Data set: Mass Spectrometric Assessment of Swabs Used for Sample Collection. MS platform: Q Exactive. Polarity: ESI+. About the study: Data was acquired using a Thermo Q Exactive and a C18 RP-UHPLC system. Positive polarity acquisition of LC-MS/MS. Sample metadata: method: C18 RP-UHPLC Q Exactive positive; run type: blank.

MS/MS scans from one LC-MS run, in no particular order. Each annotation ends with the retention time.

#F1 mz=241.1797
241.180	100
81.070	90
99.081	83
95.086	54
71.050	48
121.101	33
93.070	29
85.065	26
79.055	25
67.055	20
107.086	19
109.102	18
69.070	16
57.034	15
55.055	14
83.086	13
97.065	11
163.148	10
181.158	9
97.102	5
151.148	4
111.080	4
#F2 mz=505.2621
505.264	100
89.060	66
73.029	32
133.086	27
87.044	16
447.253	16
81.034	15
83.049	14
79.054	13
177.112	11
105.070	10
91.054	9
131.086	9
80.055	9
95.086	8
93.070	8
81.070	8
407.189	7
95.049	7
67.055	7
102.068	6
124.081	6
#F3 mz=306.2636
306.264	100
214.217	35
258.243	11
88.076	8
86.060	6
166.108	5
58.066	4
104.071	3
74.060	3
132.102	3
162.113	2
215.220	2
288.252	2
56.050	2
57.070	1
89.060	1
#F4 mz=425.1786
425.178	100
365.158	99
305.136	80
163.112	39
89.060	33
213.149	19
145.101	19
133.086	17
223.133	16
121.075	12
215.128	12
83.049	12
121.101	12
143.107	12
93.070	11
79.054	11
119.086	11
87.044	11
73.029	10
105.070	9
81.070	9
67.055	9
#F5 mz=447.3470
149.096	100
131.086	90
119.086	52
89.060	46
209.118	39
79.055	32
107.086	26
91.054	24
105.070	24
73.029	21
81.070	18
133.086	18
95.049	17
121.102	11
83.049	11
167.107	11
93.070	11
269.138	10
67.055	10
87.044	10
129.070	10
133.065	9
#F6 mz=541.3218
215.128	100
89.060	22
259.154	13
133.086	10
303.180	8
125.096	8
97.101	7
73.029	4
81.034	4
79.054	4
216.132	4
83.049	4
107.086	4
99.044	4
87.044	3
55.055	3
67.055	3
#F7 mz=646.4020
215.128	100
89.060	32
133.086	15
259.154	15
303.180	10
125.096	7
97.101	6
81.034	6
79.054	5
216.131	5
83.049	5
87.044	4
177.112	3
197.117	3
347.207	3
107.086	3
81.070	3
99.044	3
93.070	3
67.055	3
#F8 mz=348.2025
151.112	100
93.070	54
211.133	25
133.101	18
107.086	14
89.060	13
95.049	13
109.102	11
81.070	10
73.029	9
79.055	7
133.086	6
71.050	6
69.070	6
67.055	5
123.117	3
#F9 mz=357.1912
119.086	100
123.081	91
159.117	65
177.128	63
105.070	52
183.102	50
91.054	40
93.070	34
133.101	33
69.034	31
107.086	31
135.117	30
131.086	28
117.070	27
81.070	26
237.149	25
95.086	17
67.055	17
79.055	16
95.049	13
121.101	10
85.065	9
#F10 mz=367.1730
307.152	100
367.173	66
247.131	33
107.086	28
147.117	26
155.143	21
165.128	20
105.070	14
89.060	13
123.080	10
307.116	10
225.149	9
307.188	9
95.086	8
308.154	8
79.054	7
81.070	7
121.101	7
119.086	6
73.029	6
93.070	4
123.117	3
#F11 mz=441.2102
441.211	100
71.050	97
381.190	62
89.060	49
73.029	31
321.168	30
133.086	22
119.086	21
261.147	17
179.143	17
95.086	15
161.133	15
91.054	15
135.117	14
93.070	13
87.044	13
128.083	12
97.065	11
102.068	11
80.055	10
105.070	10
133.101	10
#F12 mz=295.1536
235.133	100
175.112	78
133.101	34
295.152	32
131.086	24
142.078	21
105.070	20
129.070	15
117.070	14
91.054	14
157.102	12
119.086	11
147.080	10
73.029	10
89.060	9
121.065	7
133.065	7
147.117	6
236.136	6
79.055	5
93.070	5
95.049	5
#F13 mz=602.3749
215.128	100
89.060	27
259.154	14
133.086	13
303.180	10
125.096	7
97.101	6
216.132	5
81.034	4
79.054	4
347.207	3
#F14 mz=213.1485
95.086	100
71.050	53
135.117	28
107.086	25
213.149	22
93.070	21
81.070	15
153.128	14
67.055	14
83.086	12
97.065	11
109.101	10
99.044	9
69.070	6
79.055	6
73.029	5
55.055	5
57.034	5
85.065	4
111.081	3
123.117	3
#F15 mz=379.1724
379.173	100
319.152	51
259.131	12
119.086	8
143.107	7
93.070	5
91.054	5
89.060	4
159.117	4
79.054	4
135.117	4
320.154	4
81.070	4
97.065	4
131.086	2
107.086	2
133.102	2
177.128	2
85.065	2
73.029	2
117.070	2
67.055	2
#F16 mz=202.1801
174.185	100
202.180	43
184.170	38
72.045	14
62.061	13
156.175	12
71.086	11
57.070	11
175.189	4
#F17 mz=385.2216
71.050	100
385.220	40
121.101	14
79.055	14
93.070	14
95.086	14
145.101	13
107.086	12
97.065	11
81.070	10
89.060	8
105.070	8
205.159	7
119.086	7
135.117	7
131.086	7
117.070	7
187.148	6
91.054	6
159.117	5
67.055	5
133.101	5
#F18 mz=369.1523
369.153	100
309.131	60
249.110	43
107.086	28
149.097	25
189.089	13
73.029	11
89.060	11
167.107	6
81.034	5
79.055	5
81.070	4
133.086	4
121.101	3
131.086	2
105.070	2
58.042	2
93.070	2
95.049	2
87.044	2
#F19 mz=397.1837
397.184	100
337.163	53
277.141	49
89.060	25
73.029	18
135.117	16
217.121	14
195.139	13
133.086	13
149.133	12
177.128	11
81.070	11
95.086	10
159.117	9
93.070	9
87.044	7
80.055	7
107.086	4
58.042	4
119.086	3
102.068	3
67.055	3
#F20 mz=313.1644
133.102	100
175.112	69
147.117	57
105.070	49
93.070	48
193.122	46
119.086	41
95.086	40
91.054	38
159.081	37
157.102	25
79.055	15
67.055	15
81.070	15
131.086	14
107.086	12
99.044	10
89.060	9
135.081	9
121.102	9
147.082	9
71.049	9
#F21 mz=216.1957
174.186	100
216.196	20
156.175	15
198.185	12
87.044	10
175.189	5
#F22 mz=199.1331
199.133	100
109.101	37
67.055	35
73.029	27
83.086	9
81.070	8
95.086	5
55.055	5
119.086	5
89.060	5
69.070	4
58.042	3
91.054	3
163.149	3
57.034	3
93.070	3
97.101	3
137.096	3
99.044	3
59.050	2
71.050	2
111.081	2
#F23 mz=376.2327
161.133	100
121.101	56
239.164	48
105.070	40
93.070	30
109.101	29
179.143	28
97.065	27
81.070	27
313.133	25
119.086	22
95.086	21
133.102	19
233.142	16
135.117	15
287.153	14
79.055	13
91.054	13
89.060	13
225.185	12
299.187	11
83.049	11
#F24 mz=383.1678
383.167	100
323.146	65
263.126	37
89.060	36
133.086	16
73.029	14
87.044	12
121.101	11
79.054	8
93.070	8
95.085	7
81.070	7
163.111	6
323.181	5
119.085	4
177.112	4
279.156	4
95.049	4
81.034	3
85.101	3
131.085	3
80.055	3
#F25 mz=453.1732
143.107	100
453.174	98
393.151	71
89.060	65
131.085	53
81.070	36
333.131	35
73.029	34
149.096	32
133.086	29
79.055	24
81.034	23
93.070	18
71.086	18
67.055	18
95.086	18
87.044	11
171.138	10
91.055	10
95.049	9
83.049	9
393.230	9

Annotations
F1 (241.1797): Composition C14H25O3+; not identified further. Confidence 0.99. Elutes at 4.78 min.
Peak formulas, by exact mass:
  55.055 C4H7+
  57.034 C3H5O+
  67.055 C5H7+
  69.070 C5H9+
  71.050 C4H7O+
  79.055 C6H7+
  81.070 C6H9+
  83.086 C6H11+
  85.065 C5H9O+
  93.070 C7H9+
  95.086 C7H11+
  97.065 C6H9O+
  97.102 C7H13+
  99.081 C6H11O+
  107.086 C8H11+
  109.102 C8H13+
  111.080 C7H11O+
  121.101 C9H13+
  151.148 C11H19+ (C3H6O3 lost)
  163.148 C12H19+ (C2H6O3 lost)
  181.158 C12H21O+ (C2H4O2 lost)
  241.180 precursor
F2 (505.2621): Likely formula C22H42O11 ([M+Na]+, ion C22H42NaO11+). Class: Carboxylic acids and derivatives. This ion alone may not settle the call. Elutes at 4.56 min.
Peak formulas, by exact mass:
  67.055 C5H7+
  73.029 C3H5O2+
  79.054 C6H7+
  81.034 C5H5O+
  81.070 C6H9+
  83.049 C5H7O+
  87.044 C4H7O2+
  89.060 C4H9O2+
  91.054 C7H7+
  93.070 C7H9+
  95.049 C6H7O+
  95.086 C7H11+
  105.070 C8H9+
  131.086 C10H11+
  407.189 C16H32NaO10+ (C6H10O lost)
  505.264 precursor
F3 (306.2636): Best ion formula, uncertain: C16H36NO4+. Confidence 0.89. Elutes at 4.43 min.
Peak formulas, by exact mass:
  56.050 C3H6N+
  57.070 C4H9+
  58.066 C3H8N+
  74.060 C3H8NO+
  86.060 C4H8NO+
  88.076 C4H10NO+
  104.071 C4H10NO2+
  132.102 C6H14NO2+
  162.113 C7H16NO3+
  166.108 C6H16NO4+
  214.217 C13H28NO+ (C3H8O3 lost)
  258.243 C15H32NO2+ (CH4O2 lost)
  288.252 C16H34NO3+ (H2O lost)
  306.264 precursor
F4 (425.1786): Likely formula C19H30O9 ([M+Na]+, ion C19H30NaO9+). Elutes at 4.35 min.
Peak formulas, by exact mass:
  67.055 C5H7+
  73.029 C3H5O2+
  79.054 C6H7+
  81.070 C6H9+
  83.049 C5H7O+
  87.044 C4H7O2+
  89.060 C4H9O2+
  93.070 C7H9+
  105.070 C8H9+
  119.086 C9H11+
  121.101 C9H13+
  143.107 C8H15O2+
  145.101 C11H13+
  163.112 C11H15O+
  213.149 C12H21O3+
  215.128 C11H19O4+
  223.133 C13H19O3+
  305.136 C15H22NaO5+
  365.158 C17H26NaO7+ (C2H4O2 lost)
  425.178 precursor
F5 (447.3470): Composition C28H47O4+; not identified further. Elutes at 4.74 min.
Peak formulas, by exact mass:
  67.055 C5H7+
  73.029 C3H5O2+
  79.055 C6H7+
  81.070 C6H9+
  83.049 C5H7O+
  87.044 C4H7O2+
  91.054 C7H7+
  93.070 C7H9+
  95.049 C6H7O+
  105.070 C8H9+
  107.086 C8H11+
  119.086 C9H11+
  121.102 C9H13+
  129.070 C10H9+
  131.086 C10H11+
  133.065 C9H9O+
  149.096 C10H13O+
  167.107 C10H15O2+
  209.118 C12H17O3+
F6 (541.3218): Likely formula C25H48O12 ([M+H]+, ion C25H49O12+). Confidence 0.95. Elutes at 4.02 min.
Peak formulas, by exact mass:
  73.029 C3H5O2+
  79.054 C6H7+
  81.034 C5H5O+
  89.060 C4H9O2+
  97.101 C7H13+
  125.096 C8H13O+
  215.128 C11H19O4+
  259.154 C13H23O5+
  303.180 C15H27O6+
Ranked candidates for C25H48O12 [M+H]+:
  O=C(CCCCCCCC(=O)OCCOCCOCCOCCO)OCCOCCOCCOCCO (in silico): 0.09
  O=C(O)CCCCCCCC(=O)OCCOCCOCCOCCOCCOCCOCCOCCO (in silico): 0.07
  something else: 0.84
F7 (646.4020): Likely formula C29H56O14 ([M+NH4]+, ion C29H60NO14+). Confidence 0.96. Elutes at 4.10 min.
Peak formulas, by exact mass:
  79.054 C6H7+
  81.034 C5H5O+
  83.049 C5H7O+
  89.060 C4H9O2+
  97.101 C7H13+
  125.096 C8H13O+
  215.128 C11H19O4+
  259.154 C13H23O5+
  303.180 C15H27O6+
Ranked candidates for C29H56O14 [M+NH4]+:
  O=C(O)CCCCCCCC(=O)OCCOCCOCCOCCOCCOCCOCCOCCOCCOCCO (in silico): 0.16
  something else: 0.84
F8 (348.2025): Likely formula C16H26O7 ([M+NH4]+, ion C16H30NO7+). Elutes at 4.49 min.
Peak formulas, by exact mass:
  67.055 C5H7+
  69.070 C5H9+
  71.050 C4H7O+
  73.029 C3H5O2+
  79.055 C6H7+
  81.070 C6H9+
  89.060 C4H9O2+
  93.070 C7H9+
  95.049 C6H7O+
  107.086 C8H11+
  109.102 C8H13+
  151.112 C10H15O+
  211.133 C12H19O3+
F9 (357.1912): Composition C18H29O7+; not identified further. Elutes at 4.57 min.
Peak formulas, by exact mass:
  67.055 C5H7+
  69.034 C4H5O+
  79.055 C6H7+
  81.070 C6H9+
  85.065 C5H9O+
  91.054 C7H7+
  93.070 C7H9+
  95.049 C6H7O+
  95.086 C7H11+
  105.070 C8H9+
  107.086 C8H11+
  117.070 C9H9+
  119.086 C9H11+
  121.101 C9H13+
  123.081 C8H11O+
  131.086 C10H11+
  135.117 C10H15+
  159.117 C12H15+
  177.128 C12H17O+
  183.102 C10H15O3+
  237.149 C14H21O3+
F10 (367.1730): Likely formula C17H28O7 ([M+Na]+, ion C17H28NaO7+). Class: Carboxylic acids and derivatives. Confidence 0.95. Elutes at 4.68 min.
Peak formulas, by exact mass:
  73.029 C3H5O2+
  79.054 C6H7+
  81.070 C6H9+
  89.060 C4H9O2+
  95.086 C7H11+
  105.070 C8H9+
  107.086 C8H11+
  119.086 C9H11+
  121.101 C9H13+
  123.080 C8H11O+
  147.117 C11H15+
  155.143 C10H19O+
  165.128 C11H17O+
  225.149 C13H21O3+
  247.131 C13H20NaO3+
  307.116 C14H20NaO6+ (C3H8O lost)
  307.152 C15H24NaO5+ (C2H4O2 lost)
  367.173 precursor
F11 (441.2102): Likely formula C20H34O9 ([M+Na]+, ion C20H34NaO9+). Elutes at 4.54 min.
Peak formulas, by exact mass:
  71.050 C4H7O+
  73.029 C3H5O2+
  87.044 C4H7O2+
  89.060 C4H9O2+
  91.054 C7H7+
  93.070 C7H9+
  95.086 C7H11+
  97.065 C6H9O+
  105.070 C8H9+
  119.086 C9H11+
  135.117 C10H15+
  161.133 C12H17+
  179.143 C12H19O+
  261.147 C14H22NaO3+
  321.168 C16H26NaO5+
  381.190 C18H30NaO7+ (C2H4O2 lost)
  441.211 precursor
F12 (295.1536): Likely formula C16H22O5 ([M+H]+, ion C16H23O5+). Elutes at 4.54 min.
Peak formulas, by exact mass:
  73.029 C3H5O2+
  79.055 C6H7+
  89.060 C4H9O2+
  91.054 C7H7+
  93.070 C7H9+
  95.049 C6H7O+
  105.070 C8H9+
  117.070 C9H9+
  119.086 C9H11+
  121.065 C8H9O+
  129.070 C10H9+
  131.086 C10H11+
  133.065 C9H9O+
  142.078 C11H10+•
  147.080 C10H11O+
  147.117 C11H15+
  157.102 C12H13+
  175.112 C12H15O+
  235.133 C14H19O3+ (C2H4O2 lost)
  295.152 precursor
F13 (602.3749): Likely formula C27H52O13 ([M+NH4]+, ion C27H56NO13+). Confidence 0.97. Elutes at 4.06 min.
Peak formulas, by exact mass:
  89.060 C4H9O2+
  97.101 C7H13+
  125.096 C8H13O+
  215.128 C11H19O4+
  259.154 C13H23O5+
  303.180 C15H27O6+
Ranked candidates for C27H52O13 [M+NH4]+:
  O=C(O)CCCCCCCC(=O)OCCOCCOCCOCCOCCOCCOCCOCCOCCO (in silico): 0.15
  O=C(CCCCCCCC(=O)OCCOCCOCCOCCOCCO)OCCOCCOCCOCCO (in silico): 0.07
  something else: 0.78
F14 (213.1485): Composition C12H21O3+; not identified further. Elutes at 4.62 min.
Peak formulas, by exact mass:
  55.055 C4H7+
  57.034 C3H5O+
  67.055 C5H7+
  69.070 C5H9+
  71.050 C4H7O+
  73.029 C3H5O2+
  79.055 C6H7+
  81.070 C6H9+
  83.086 C6H11+
  93.070 C7H9+
  95.086 C7H11+
  97.065 C6H9O+
  99.044 C5H7O2+
  107.086 C8H11+
  109.101 C8H13+
  135.117 C10H15+ (C2H6O3 lost)
  153.128 C10H17O+ (C2H4O2 lost)
  213.149 precursor
F15 (379.1724): Likely formula C18H28O7 ([M+Na]+, ion C18H28NaO7+). Confidence 0.96. Elutes at 4.69 min.
Peak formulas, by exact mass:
  79.054 C6H7+
  81.070 C6H9+
  89.060 C4H9O2+
  91.054 C7H7+
  93.070 C7H9+
  97.065 C6H9O+
  107.086 C8H11+
  119.086 C9H11+
  131.086 C10H11+
  135.117 C10H15+
  143.107 C8H15O2+
  159.117 C12H15+
  177.128 C12H17O+
  259.131 C14H20NaO3+
  319.152 C16H24NaO5+ (C2H4O2 lost)
  379.173 precursor
F16 (202.1801): Likely formula C11H23NO2 ([M+H]+, ion C11H24NO2+). Class: Carboxylic acids and derivatives. Elutes at 4.62 min.
Peak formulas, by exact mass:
  57.070 C4H9+
  62.061 C2H8NO+
  71.086 C5H11+
  72.045 C3H6NO+
  156.175 C10H22N+ (CH2O2 lost)
  174.185 C10H24NO+ (CO lost)
  184.170 C11H22NO+ (H2O lost)
  202.180 precursor
Ranked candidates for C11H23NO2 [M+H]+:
  CCCCCCCCN(C=O)CCO (in silico): 0.19
  something else: 0.81
F17 (385.2216): Best ion formula, uncertain: C20H33O7+. This ion alone may not settle the call. Elutes at 4.84 min.
Peak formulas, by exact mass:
  67.055 C5H7+
  71.050 C4H7O+
  79.055 C6H7+
  81.070 C6H9+
  89.060 C4H9O2+
  91.054 C7H7+
  93.070 C7H9+
  95.086 C7H11+
  97.065 C6H9O+
  105.070 C8H9+
  107.086 C8H11+
  117.070 C9H9+
  119.086 C9H11+
  121.101 C9H13+
  131.086 C10H11+
  135.117 C10H15+
  145.101 C11H13+
  159.117 C12H15+
  187.148 C14H19+
  205.159 C14H21O+
  385.220 precursor
F18 (369.1523): Likely formula C16H26O8 ([M+Na]+, ion C16H26NaO8+). Elutes at 4.23 min.
Peak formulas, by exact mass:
  73.029 C3H5O2+
  79.055 C6H7+
  81.034 C5H5O+
  81.070 C6H9+
  89.060 C4H9O2+
  105.070 C8H9+
  107.086 C8H11+
  121.101 C9H13+
  131.086 C10H11+
  149.097 C10H13O+
  167.107 C10H15O2+
  189.089 C10H14NaO2+
  249.110 C12H18NaO4+
  309.131 C14H22NaO6+ (C2H4O2 lost)
  369.153 precursor
F19 (397.1837): Likely formula C18H30O8 ([M+Na]+, ion C18H30NaO8+). Class: Carboxylic acids and derivatives. Elutes at 4.72 min.
Peak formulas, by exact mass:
  67.055 C5H7+
  73.029 C3H5O2+
  81.070 C6H9+
  87.044 C4H7O2+
  89.060 C4H9O2+
  93.070 C7H9+
  95.086 C7H11+
  107.086 C8H11+
  119.086 C9H11+
  135.117 C10H15+
  149.133 C11H17+
  159.117 C12H15+
  177.128 C12H17O+
  195.139 C12H19O2+
  217.121 C12H18NaO2+
  277.141 C14H22NaO4+
  337.163 C16H26NaO6+ (C2H4O2 lost)
  397.184 precursor
F20 (313.1644): Likely formula C16H24O6 ([M+H]+, ion C16H25O6+). Confidence 0.95. Elutes at 4.60 min.
Peak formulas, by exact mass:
  67.055 C5H7+
  71.049 C4H7O+
  79.055 C6H7+
  81.070 C6H9+
  89.060 C4H9O2+
  91.054 C7H7+
  93.070 C7H9+
  95.086 C7H11+
  99.044 C5H7O2+
  105.070 C8H9+
  107.086 C8H11+
  119.086 C9H11+
  121.102 C9H13+
  131.086 C10H11+
  135.081 C9H11O+
  147.082 C10H11O+
  147.117 C11H15+
  157.102 C12H13+
  159.081 C11H11O+
  175.112 C12H15O+
  193.122 C12H17O2+
F21 (216.1957): Composition C12H26NO2+; not identified further. Confidence 1.00. Elutes at 4.74 min.
Peak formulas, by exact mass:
  87.044 C4H7O2+
  156.175 C10H22N+ (C2H4O2 lost)
  174.186 C10H24NO+ (C2H2O lost)
  198.185 C12H24NO+ (H2O lost)
  216.196 precursor
F22 (199.1331): Composition C11H19O3+; not identified further. Confidence 0.97. Elutes at 4.28 min.
Peak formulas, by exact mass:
  55.055 C4H7+
  57.034 C3H5O+
  59.050 C3H7O+
  67.055 C5H7+
  69.070 C5H9+
  71.050 C4H7O+
  73.029 C3H5O2+
  81.070 C6H9+
  83.086 C6H11+
  91.054 C7H7+
  93.070 C7H9+
  95.086 C7H11+
  97.101 C7H13+
  99.044 C5H7O2+
  109.101 C8H13+ (C3H6O3 lost)
  111.081 C7H11O+ (C4H8O2 lost)
  119.086 C9H11+ (C2H8O3 lost)
  137.096 C9H13O+ (C2H6O2 lost)
  199.133 precursor
F23 (376.2327): Likely formula C18H30O7 ([M+NH4]+, ion C18H34NO7+). Confidence 0.96. Elutes at 4.86 min.
Peak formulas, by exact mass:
  79.055 C6H7+
  81.070 C6H9+
  83.049 C5H7O+
  89.060 C4H9O2+
  91.054 C7H7+
  93.070 C7H9+
  95.086 C7H11+
  97.065 C6H9O+
  105.070 C8H9+
  109.101 C8H13+
  119.086 C9H11+
  121.101 C9H13+
  135.117 C10H15+
  161.133 C12H17+
  179.143 C12H19O+
  225.185 C14H25O2+
  239.164 C14H23O3+
  299.187 C16H27O5+ (C2H7NO2 lost)
F24 (383.1678): Likely formula C17H28O8 ([M+Na]+, ion C17H28NaO8+). Confidence 0.97. Elutes at 4.62 min.
Peak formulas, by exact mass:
  73.029 C3H5O2+
  79.054 C6H7+
  81.034 C5H5O+
  81.070 C6H9+
  85.101 C6H13+
  87.044 C4H7O2+
  89.060 C4H9O2+
  93.070 C7H9+
  95.049 C6H7O+
  95.085 C7H11+
  119.085 C9H11+
  121.101 C9H13+
  131.085 C10H11+
  163.111 C11H15O+
  263.126 C13H20NaO4+
  279.156 C14H24NaO4+
  323.146 C15H24NaO6+ (C2H4O2 lost)
  383.167 precursor
F25 (453.1732): Likely formula C20H30O10 ([M+Na]+, ion C20H30NaO10+). Class: Carboxylic acids and derivatives. Confidence 0.97. Elutes at 4.71 min.
Peak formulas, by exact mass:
  67.055 C5H7+
  71.086 C5H11+
  73.029 C3H5O2+
  79.055 C6H7+
  81.034 C5H5O+
  81.070 C6H9+
  83.049 C5H7O+
  87.044 C4H7O2+
  89.060 C4H9O2+
  91.055 C7H7+
  93.070 C7H9+
  95.049 C6H7O+
  95.086 C7H11+
  131.085 C10H11+
  143.107 C8H15O2+
  149.096 C10H13O+
  171.138 C10H19O2+
  333.131 C16H22NaO6+
  393.151 C18H26NaO8+ (C2H4O2 lost)
  453.174 precursor
